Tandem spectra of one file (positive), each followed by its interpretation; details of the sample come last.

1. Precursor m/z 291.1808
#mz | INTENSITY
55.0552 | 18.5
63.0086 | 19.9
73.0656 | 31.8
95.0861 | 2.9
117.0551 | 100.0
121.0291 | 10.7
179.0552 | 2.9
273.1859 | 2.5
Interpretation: Likely formula C14H26O6 ([M+H]+, ion C14H27O6+). (p = 0.96). Eluted at 17.3 min.
Peak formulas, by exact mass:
m/z 55.0552 C4H7+
m/z 63.0086 CH3O3+
m/z 73.0656 C4H9O+
m/z 117.0551 C5H9O3+
m/z 121.0291 C7H5O2+
Structure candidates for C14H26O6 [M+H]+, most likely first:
CC(OC(=O)OC(C)(C)C)C(C)OC(=O)OC(C)(C)C (0.08)
CC(C)COC(=O)OC(C)C(C)OC(=O)OCC(C)C (0.04)
butan-2-yl 3-butan-2-yloxycarbonyloxybutan-2-yl carbonate, CCC(C)OC(=O)OC(C)C(C)OC(=O)OC(C)CC (0.04)
other (0.84)

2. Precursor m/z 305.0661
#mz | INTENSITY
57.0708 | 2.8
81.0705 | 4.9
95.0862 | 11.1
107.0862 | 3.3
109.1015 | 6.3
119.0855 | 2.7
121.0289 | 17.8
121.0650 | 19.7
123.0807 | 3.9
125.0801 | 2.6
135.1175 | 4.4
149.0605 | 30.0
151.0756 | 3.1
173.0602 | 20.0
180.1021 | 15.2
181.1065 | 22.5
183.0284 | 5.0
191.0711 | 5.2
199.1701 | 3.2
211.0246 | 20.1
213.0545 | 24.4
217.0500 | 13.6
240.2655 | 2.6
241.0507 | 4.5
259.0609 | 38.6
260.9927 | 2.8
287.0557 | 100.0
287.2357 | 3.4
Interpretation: Likely formula C15H12O7 ([M+H]+, ion C15H13O7+). (p = 0.92). Eluted at 16.7 min.
Peak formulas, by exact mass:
m/z 121.0289 C7H5O2+
m/z 121.0650 C8H9O+
m/z 149.0605 C9H9O2+
m/z 173.0602 C11H9O2+
m/z 183.0284 C8H7O5+
m/z 191.0711 C11H11O3+
m/z 211.0246 C9H7O6+
m/z 213.0545 C13H9O3+
m/z 217.0500 C12H9O4+
m/z 241.0507 C14H9O4+
m/z 259.0609 C14H11O5+
m/z 287.0557 C15H11O6+

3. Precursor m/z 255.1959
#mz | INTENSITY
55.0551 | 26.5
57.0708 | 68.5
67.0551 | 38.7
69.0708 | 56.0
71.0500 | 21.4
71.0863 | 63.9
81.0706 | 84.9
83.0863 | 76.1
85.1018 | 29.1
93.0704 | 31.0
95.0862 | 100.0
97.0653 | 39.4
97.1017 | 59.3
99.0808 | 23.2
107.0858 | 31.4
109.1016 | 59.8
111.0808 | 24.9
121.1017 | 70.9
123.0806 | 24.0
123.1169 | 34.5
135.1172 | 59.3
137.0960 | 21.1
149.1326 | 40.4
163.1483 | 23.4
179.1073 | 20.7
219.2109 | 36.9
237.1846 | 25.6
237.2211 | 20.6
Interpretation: Ion formula C15H27O3+; adduct and structure open. (p = 1.00). Eluted at 16.7 min.
Peak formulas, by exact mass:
m/z 55.0551 C4H7+
m/z 57.0708 C4H9+
m/z 67.0551 C5H7+
m/z 69.0708 C5H9+
m/z 71.0500 C4H7O+
m/z 71.0863 C5H11+
m/z 81.0706 C6H9+
m/z 83.0863 C6H11+
m/z 85.1018 C6H13+
m/z 93.0704 C7H9+
m/z 95.0862 C7H11+
m/z 97.0653 C6H9O+
m/z 97.1017 C7H13+
m/z 99.0808 C6H11O+
m/z 107.0858 C8H11+
m/z 109.1016 C8H13+
m/z 111.0808 C7H11O+
m/z 121.1017 C9H13+
m/z 123.0806 C8H11O+
m/z 123.1169 C9H15+
m/z 135.1172 C10H15+
m/z 137.0960 C9H13O+
m/z 149.1326 C11H17+
m/z 163.1483 C12H19+
m/z 237.1846 C15H25O2+

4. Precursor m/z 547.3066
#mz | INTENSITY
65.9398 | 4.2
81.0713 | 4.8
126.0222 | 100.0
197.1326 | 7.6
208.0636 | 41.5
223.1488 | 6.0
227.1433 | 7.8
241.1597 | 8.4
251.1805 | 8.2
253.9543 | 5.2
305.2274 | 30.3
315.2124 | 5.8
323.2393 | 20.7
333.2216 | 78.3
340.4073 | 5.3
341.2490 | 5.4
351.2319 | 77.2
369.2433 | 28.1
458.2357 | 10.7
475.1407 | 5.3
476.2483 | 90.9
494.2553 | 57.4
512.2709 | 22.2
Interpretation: Likely formula C26H43NO8S ([M+NH4]+, ion C26H47N2O8S+). (p = 0.95). Eluted at 17.2 min.
Peak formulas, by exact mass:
m/z 126.0222 C2H8NO3S+
m/z 197.1326 C15H17+
m/z 227.1433 C16H19O+
m/z 241.1597 C17H21O+
m/z 315.2124 C16H31N2O2S+
m/z 341.2490 C23H33O2+
m/z 476.2483 C26H38NO5S+
m/z 512.2709 C26H42NO7S+

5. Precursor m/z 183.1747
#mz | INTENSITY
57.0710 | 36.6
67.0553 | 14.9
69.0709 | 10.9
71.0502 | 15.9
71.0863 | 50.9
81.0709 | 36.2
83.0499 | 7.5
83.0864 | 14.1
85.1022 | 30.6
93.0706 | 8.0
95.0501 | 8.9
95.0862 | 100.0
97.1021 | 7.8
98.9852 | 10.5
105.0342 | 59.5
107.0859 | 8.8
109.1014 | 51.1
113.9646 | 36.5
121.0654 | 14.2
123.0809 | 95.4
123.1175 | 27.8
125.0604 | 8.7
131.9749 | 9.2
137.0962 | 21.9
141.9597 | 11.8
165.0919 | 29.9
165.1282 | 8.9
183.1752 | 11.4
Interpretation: Likely formula C12H22O ([M+H]+, ion C12H23O+). (p = 0.96). Eluted at 17.1 min.
Peak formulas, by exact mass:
m/z 57.0710 C4H9+
m/z 67.0553 C5H7+
m/z 69.0709 C5H9+
m/z 71.0502 C4H7O+
m/z 71.0863 C5H11+
m/z 81.0709 C6H9+
m/z 83.0499 C5H7O+
m/z 83.0864 C6H11+
m/z 85.1022 C6H13+
m/z 93.0706 C7H9+
m/z 95.0862 C7H11+
m/z 97.1021 C7H13+
m/z 109.1014 C8H13+
m/z 123.1175 C9H15+
m/z 183.1752 C12H23O+ (precursor)

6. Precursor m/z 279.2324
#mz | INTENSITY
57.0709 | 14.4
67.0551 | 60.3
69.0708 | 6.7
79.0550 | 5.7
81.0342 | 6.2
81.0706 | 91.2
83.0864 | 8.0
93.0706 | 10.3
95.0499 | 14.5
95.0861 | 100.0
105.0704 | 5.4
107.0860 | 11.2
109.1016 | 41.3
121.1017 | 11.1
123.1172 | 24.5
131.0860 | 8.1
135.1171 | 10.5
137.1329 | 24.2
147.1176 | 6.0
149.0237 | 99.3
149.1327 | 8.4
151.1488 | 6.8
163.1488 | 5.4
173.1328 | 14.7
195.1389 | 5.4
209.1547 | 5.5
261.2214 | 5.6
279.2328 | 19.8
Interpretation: Ion formula C18H31O2+; adduct and structure open. (p = 1.00). Eluted at 17.4 min.
Peak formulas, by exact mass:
m/z 57.0709 C4H9+
m/z 67.0551 C5H7+
m/z 69.0708 C5H9+
m/z 79.0550 C6H7+
m/z 81.0342 C5H5O+
m/z 81.0706 C6H9+
m/z 83.0864 C6H11+
m/z 93.0706 C7H9+
m/z 95.0499 C6H7O+
m/z 95.0861 C7H11+
m/z 105.0704 C8H9+
m/z 107.0860 C8H11+
m/z 109.1016 C8H13+
m/z 121.1017 C9H13+
m/z 123.1172 C9H15+
m/z 131.0860 C10H11+
m/z 135.1171 C10H15+
m/z 137.1329 C10H17+
m/z 147.1176 C11H15+
m/z 149.1327 C11H17+
m/z 151.1488 C11H19+
m/z 163.1488 C12H19+
m/z 195.1389 C12H19O2+
m/z 209.1547 C13H21O2+
m/z 261.2214 C18H29O+
m/z 279.2328 C18H31O2+ (precursor)

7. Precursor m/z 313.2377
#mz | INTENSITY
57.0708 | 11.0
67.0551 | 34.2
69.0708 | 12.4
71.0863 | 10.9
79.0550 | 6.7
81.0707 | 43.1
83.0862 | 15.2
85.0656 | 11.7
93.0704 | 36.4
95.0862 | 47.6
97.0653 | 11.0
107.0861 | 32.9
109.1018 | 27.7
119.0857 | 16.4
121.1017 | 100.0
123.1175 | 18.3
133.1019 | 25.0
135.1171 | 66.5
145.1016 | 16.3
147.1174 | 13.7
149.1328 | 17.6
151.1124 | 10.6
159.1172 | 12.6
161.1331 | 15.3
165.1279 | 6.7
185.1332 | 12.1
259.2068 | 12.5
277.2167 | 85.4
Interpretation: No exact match. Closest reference: FA 18:2;O3 ([M+H-H2O]+ 311.2217), shifted by +2.0157 (+H2). Ion formula C18H33O4+. Likely change: two more hydrogens (a reduced form). The scaffold is a hypothesis. Eluted at 16.8 min.
Peak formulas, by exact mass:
m/z 57.0708 C4H9+
m/z 67.0551 C5H7+
m/z 69.0708 C5H9+
m/z 71.0863 C5H11+
m/z 79.0550 C6H7+
m/z 81.0707 C6H9+
m/z 83.0862 C6H11+
m/z 85.0656 C5H9O+
m/z 93.0704 C7H9+
m/z 95.0862 C7H11+
m/z 97.0653 C6H9O+
m/z 107.0861 C8H11+
m/z 109.1018 C8H13+
m/z 119.0857 C9H11+
m/z 121.1017 C9H13+
m/z 123.1175 C9H15+
m/z 133.1019 C10H13+
m/z 135.1171 C10H15+
m/z 145.1016 C11H13+
m/z 147.1174 C11H15+
m/z 149.1328 C11H17+
m/z 151.1124 C10H15O+
m/z 159.1172 C12H15+
m/z 161.1331 C12H17+
m/z 165.1279 C11H17O+
m/z 259.2068 C18H27O+
m/z 277.2167 C18H29O2+

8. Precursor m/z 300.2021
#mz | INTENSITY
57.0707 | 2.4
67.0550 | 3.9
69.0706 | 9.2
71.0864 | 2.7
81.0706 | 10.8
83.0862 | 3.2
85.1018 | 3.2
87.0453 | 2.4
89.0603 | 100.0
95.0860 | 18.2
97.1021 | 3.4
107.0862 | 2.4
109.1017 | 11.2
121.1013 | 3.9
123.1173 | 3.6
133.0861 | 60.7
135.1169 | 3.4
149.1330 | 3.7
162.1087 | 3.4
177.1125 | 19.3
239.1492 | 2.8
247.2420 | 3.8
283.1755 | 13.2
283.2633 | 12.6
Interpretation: [M+NH4]+ of C12H26O7: Hexaethylene glycol, OCCOCCOCCOCCOCCOCCO. Class: Organooxygen compounds. (p = 0.90). Eluted at 17.1 min.
Peak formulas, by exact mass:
m/z 69.0706 C5H9+
m/z 81.0706 C6H9+
m/z 89.0603 C4H9O2+
m/z 95.0860 C7H11+
m/z 109.1017 C8H13+
m/z 133.0861 C6H13O3+
m/z 283.1755 C12H27O7+
Structure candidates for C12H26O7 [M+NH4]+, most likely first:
Hexaethylene glycol, OCCOCCOCCOCCOCCOCCO (0.90)
other (0.10)

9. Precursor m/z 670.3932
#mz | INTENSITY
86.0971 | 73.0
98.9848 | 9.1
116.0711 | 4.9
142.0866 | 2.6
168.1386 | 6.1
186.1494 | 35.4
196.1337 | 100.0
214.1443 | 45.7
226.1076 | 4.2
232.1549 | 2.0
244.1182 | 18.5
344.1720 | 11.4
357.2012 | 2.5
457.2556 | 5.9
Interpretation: Likely formula C33H55N3O11 ([M+H]+, ion C33H56N3O11+). Class: Peptidomimetics. (p = 0.93). Eluted at 16.6 min.
Peak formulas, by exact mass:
m/z 86.0971 C5H12N+
m/z 116.0711 C5H10NO2+
m/z 168.1386 C10H18NO+
m/z 186.1494 C10H20NO2+
m/z 196.1337 C11H18NO2+
m/z 214.1443 C11H20NO3+
m/z 226.1076 C11H16NO4+
m/z 244.1182 C11H18NO5+
m/z 344.1720 C16H26NO7+
m/z 457.2556 C22H37N2O8+
Structure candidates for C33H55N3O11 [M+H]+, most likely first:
CC(C)C1OC(=O)C(C(C)C)N(C)C(=O)C(C(C)C)OC(=O)C(C(C)C(=O)O)N(C)C(=O)C(C(C)C)OC(=O)C(C(C)C)N(C)C1=O (in silico) (0.18)
other (0.82)

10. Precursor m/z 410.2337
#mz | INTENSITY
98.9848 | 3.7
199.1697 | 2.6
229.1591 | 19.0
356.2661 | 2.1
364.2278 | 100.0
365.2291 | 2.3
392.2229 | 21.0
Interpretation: Likely formula C25H31NO4 ([M+H]+, ion C25H32NO4+). (p = 0.91). Eluted at 16.7 min.
Peak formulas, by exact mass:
m/z 229.1591 C16H21O+
m/z 364.2278 C24H30NO2+
m/z 392.2229 C25H30NO3+

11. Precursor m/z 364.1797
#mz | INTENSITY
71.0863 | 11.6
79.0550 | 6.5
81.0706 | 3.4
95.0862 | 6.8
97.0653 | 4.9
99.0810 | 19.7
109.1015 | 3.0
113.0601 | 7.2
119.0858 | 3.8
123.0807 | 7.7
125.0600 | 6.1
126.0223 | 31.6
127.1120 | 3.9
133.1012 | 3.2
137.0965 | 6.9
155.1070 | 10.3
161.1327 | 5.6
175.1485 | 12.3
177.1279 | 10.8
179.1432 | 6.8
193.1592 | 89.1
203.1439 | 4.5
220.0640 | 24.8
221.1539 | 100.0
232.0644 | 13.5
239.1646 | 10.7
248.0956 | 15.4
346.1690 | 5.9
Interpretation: Likely formula C16H29NO6S ([M+H]+, ion C16H30NO6S+). (p = 0.92). Eluted at 17.3 min.
Peak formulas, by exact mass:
m/z 71.0863 C5H11+
m/z 79.0550 C6H7+
m/z 95.0862 C7H11+
m/z 97.0653 C6H9O+
m/z 99.0810 C6H11O+
m/z 113.0601 C6H9O2+
m/z 123.0807 C8H11O+
m/z 125.0600 C7H9O2+
m/z 126.0223 C2H8NO3S+
m/z 137.0965 C9H13O+
m/z 155.1070 C9H15O2+
m/z 161.1327 C12H17+
m/z 175.1485 C13H19+
m/z 177.1279 C12H17O+
m/z 179.1432 C12H19O+
m/z 193.1592 C13H21O+
m/z 203.1439 C14H19O+
m/z 220.0640 C8H14NO4S+
m/z 221.1539 C14H21O2+
m/z 232.0644 C9H14NO4S+
m/z 239.1646 C14H23O3+
m/z 248.0956 C10H18NO4S+
m/z 346.1690 C16H28NO5S+
Structure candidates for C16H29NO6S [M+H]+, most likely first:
CCCCCC(=O)CCC(=O)CCCCC(=O)NCCS(=O)(=O)O (in silico) (0.15)
CCCCCC(=O)CCCC(=O)CCCC(=O)NCCS(=O)(=O)O (in silico) (0.03)
other (0.82)

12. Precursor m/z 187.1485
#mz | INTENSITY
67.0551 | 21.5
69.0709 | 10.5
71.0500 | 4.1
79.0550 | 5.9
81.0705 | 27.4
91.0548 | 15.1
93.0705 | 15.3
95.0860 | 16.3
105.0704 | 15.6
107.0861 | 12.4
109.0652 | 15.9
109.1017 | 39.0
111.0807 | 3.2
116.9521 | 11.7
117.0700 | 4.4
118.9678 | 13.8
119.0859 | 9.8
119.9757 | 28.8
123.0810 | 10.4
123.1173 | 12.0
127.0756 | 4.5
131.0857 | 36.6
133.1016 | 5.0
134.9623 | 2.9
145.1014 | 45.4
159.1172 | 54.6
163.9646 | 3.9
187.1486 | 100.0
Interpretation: Ion formula C14H19+; adduct and structure open. (p = 0.98). Eluted at 16.9 min.
Peak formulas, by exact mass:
m/z 67.0551 C5H7+
m/z 69.0709 C5H9+
m/z 79.0550 C6H7+
m/z 81.0705 C6H9+
m/z 91.0548 C7H7+
m/z 93.0705 C7H9+
m/z 95.0860 C7H11+
m/z 105.0704 C8H9+
m/z 107.0861 C8H11+
m/z 109.1017 C8H13+
m/z 117.0700 C9H9+
m/z 119.0859 C9H11+
m/z 123.1173 C9H15+
m/z 131.0857 C10H11+
m/z 133.1016 C10H13+
m/z 145.1014 C11H13+
m/z 159.1172 C12H15+
m/z 187.1486 C14H19+ (precursor)

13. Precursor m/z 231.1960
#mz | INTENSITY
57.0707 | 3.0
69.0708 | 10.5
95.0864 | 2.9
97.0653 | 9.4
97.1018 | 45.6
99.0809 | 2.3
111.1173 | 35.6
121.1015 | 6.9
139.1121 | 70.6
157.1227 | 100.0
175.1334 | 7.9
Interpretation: Likely formula C13H26O3 ([M+H]+, ion C13H27O3+). (p = 0.99). Eluted at 16.7 min.
Peak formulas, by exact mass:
m/z 69.0708 C5H9+
m/z 97.0653 C6H9O+
m/z 97.1018 C7H13+
m/z 111.1173 C8H15+
m/z 121.1015 C9H13+
m/z 157.1227 C9H17O2+
m/z 175.1334 C9H19O3+

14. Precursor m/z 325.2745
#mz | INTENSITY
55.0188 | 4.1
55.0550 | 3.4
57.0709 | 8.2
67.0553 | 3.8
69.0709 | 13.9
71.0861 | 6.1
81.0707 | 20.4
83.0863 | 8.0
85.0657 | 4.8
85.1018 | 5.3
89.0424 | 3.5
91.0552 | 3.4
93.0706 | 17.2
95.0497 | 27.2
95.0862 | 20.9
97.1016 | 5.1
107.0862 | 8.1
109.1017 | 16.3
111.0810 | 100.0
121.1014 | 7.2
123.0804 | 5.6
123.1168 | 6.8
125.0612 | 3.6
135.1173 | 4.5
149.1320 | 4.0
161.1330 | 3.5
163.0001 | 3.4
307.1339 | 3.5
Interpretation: Ion formula C20H37O3+; adduct and structure open. (p = 0.99). Eluted at 17.4 min.
Peak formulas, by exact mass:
m/z 55.0188 C3H3O+
m/z 57.0709 C4H9+
m/z 69.0709 C5H9+
m/z 71.0861 C5H11+
m/z 81.0707 C6H9+
m/z 83.0863 C6H11+
m/z 85.0657 C5H9O+
m/z 85.1018 C6H13+
m/z 93.0706 C7H9+
m/z 95.0497 C6H7O+
m/z 95.0862 C7H11+
m/z 97.1016 C7H13+
m/z 107.0862 C8H11+
m/z 109.1017 C8H13+
m/z 111.0810 C7H11O+
m/z 121.1014 C9H13+
m/z 123.0804 C8H11O+
m/z 123.1168 C9H15+
m/z 135.1173 C10H15+

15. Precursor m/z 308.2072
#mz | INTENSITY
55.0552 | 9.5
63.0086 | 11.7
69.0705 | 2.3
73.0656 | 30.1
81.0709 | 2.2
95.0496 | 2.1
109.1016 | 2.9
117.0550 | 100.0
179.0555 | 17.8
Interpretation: Likely formula C14H26O6 ([M+NH4]+, ion C14H30NO6+). (p = 0.99). Eluted at 17.4 min.
Peak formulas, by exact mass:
m/z 55.0552 C4H7+
m/z 63.0086 CH3O3+
m/z 73.0656 C4H9O+
m/z 117.0550 C5H9O3+
m/z 179.0555 C6H11O6+
Structure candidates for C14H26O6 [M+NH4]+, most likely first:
CC(OC(=O)OC(C)(C)C)C(C)OC(=O)OC(C)(C)C (0.11)
CC(C)(C)OC(=O)OCCCCOC(=O)OC(C)(C)C (in silico) (0.08)
butan-2-yl 3-butan-2-yloxycarbonyloxybutan-2-yl carbonate, CCC(C)OC(=O)OC(C)C(C)OC(=O)OC(C)CC (0.04)
other (0.77)

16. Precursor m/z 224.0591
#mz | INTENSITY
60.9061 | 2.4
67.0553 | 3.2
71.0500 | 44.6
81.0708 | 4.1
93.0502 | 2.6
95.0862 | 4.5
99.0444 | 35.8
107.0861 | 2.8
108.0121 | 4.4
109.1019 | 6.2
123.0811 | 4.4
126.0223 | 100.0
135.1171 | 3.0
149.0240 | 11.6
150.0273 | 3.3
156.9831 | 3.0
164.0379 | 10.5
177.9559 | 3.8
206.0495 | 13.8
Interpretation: Likely formula C7H13NO5S ([M+H]+, ion C7H14NO5S+). (p = 0.98). Eluted at 16.6 min.
Peak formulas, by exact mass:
m/z 71.0500 C4H7O+
m/z 81.0708 C6H9+
m/z 95.0862 C7H11+
m/z 99.0444 C5H7O2+
m/z 108.0121 C2H6NO2S+
m/z 126.0223 C2H8NO3S+
m/z 164.0379 C5H10NO3S+
m/z 206.0495 C7H12NO4S+
Structure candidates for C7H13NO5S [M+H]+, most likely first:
2-(4-oxopentanoylamino)ethanesulfonic acid, CC(=O)CCC(=O)NCCS(=O)(=O)O (in silico) (0.13)
other (0.87)

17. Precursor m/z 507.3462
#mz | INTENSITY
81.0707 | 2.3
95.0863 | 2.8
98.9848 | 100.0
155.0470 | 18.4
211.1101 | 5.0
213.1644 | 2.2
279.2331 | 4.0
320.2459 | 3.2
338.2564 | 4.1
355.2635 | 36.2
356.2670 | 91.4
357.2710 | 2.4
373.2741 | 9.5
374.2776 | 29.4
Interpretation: Unknown. Eluted at 16.9 min.

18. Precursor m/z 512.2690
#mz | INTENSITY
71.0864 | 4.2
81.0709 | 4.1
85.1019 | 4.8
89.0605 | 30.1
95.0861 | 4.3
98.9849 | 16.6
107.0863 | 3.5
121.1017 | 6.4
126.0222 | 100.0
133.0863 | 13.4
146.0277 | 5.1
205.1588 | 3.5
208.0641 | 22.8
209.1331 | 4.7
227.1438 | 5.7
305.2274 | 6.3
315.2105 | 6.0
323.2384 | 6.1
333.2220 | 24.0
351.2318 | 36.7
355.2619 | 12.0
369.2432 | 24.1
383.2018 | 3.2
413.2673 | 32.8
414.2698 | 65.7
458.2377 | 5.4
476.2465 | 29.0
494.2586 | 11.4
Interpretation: Ion formula C26H42NO7S+; adduct and structure open. Class: Steroids and steroid derivatives. (p = 0.99). Eluted at 17.2 min.
Peak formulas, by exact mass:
m/z 71.0864 C5H11+
m/z 81.0709 C6H9+
m/z 85.1019 C6H13+
m/z 95.0861 C7H11+
m/z 121.1017 C9H13+
m/z 126.0222 C2H8NO3S+
m/z 146.0277 C5H8NO2S+
m/z 208.0641 C7H14NO4S+
m/z 209.1331 C16H17+
m/z 227.1438 C16H19O+
m/z 305.2274 C23H29+
m/z 315.2105 C24H27+
m/z 323.2384 C23H31O+
m/z 333.2220 C24H29O+
m/z 351.2318 C24H31O2+
m/z 369.2432 C24H33O3+
m/z 414.2698 C22H40NO4S+
m/z 458.2377 C26H36NO4S+
m/z 476.2465 C26H38NO5S+
m/z 494.2586 C26H40NO6S+

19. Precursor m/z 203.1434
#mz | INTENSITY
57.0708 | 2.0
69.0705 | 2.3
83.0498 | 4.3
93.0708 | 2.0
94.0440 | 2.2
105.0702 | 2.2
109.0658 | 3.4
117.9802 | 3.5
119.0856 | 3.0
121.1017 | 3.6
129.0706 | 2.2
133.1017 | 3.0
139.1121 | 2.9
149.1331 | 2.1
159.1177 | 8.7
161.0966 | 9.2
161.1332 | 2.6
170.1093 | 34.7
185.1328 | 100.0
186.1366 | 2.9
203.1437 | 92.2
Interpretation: Ion formula C14H19O+; adduct and structure open. (p = 1.00). Eluted at 16.7 min.
Peak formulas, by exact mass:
m/z 83.0498 C5H7O+
m/z 159.1177 C12H15+
m/z 161.0966 C11H13O+
m/z 170.1093 C13H14+•
m/z 185.1328 C14H17+
m/z 203.1437 C14H19O+ (precursor)

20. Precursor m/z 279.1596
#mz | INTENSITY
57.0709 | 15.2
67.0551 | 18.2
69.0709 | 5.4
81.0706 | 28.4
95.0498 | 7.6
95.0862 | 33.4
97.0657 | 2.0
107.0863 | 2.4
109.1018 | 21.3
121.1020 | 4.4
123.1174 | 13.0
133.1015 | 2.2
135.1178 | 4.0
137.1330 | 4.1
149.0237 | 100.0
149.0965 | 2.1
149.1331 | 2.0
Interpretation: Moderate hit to Dibutyl phthalate, CCCCOC(=O)c1ccccc1C(=O)OCCCC; C16H22O4 as [M+H]+. The formula is firmer than the structure. Eluted at 17.0 min.
Peak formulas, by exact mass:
m/z 67.0551 C5H7+
m/z 69.0709 C5H9+
m/z 81.0706 C6H9+
m/z 95.0862 C7H11+
m/z 109.1018 C8H13+
m/z 121.1020 C9H13+
m/z 123.1174 C9H15+
m/z 133.1015 C10H13+
m/z 135.1178 C10H15+
m/z 137.1330 C10H17+
m/z 149.0237 C8H5O3+

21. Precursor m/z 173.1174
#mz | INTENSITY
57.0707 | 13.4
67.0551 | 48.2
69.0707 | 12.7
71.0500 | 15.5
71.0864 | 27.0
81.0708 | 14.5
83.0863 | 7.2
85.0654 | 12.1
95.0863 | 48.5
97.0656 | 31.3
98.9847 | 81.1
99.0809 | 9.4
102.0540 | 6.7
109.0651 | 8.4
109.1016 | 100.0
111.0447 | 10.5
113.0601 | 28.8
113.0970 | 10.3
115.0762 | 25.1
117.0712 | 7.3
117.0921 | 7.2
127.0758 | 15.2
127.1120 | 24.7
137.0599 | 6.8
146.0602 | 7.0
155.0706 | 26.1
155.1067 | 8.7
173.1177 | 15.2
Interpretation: Likely formula C9H16O3 ([M+H]+, ion C9H17O3+). (p = 0.95). Eluted at 16.6 min.
Peak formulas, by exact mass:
m/z 57.0707 C4H9+
m/z 67.0551 C5H7+
m/z 69.0707 C5H9+
m/z 71.0500 C4H7O+
m/z 71.0864 C5H11+
m/z 81.0708 C6H9+
m/z 83.0863 C6H11+
m/z 85.0654 C5H9O+
m/z 95.0863 C7H11+
m/z 97.0656 C6H9O+
m/z 99.0809 C6H11O+
m/z 109.0651 C7H9O+
m/z 109.1016 C8H13+
m/z 111.0447 C6H7O2+
m/z 113.0601 C6H9O2+
m/z 113.0970 C7H13O+
m/z 115.0762 C6H11O2+
m/z 117.0921 C6H13O2+
m/z 127.0758 C7H11O2+
m/z 127.1120 C8H15O+
m/z 155.1067 C9H15O2+
m/z 173.1177 C9H17O3+ (precursor)

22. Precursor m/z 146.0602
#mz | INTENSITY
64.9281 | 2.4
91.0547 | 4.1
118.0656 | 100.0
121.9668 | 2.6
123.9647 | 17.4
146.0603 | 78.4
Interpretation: Ion formula C9H8NO+; adduct and structure open. (p = 1.00). Eluted at 16.6 min.
Peak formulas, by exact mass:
m/z 91.0547 C7H7+
m/z 118.0656 C8H8N+
m/z 146.0603 C9H8NO+ (precursor)

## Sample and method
Species: Mus musculus
Mass spectrometer: Q-Exactive
Study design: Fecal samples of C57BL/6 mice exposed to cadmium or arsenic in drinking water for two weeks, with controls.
This injection: medium: drinking water; time: 2 weeks exposure; material: feces; strain: C57BL/6; method: nanoLC Q-Exactive positive DDA
Title: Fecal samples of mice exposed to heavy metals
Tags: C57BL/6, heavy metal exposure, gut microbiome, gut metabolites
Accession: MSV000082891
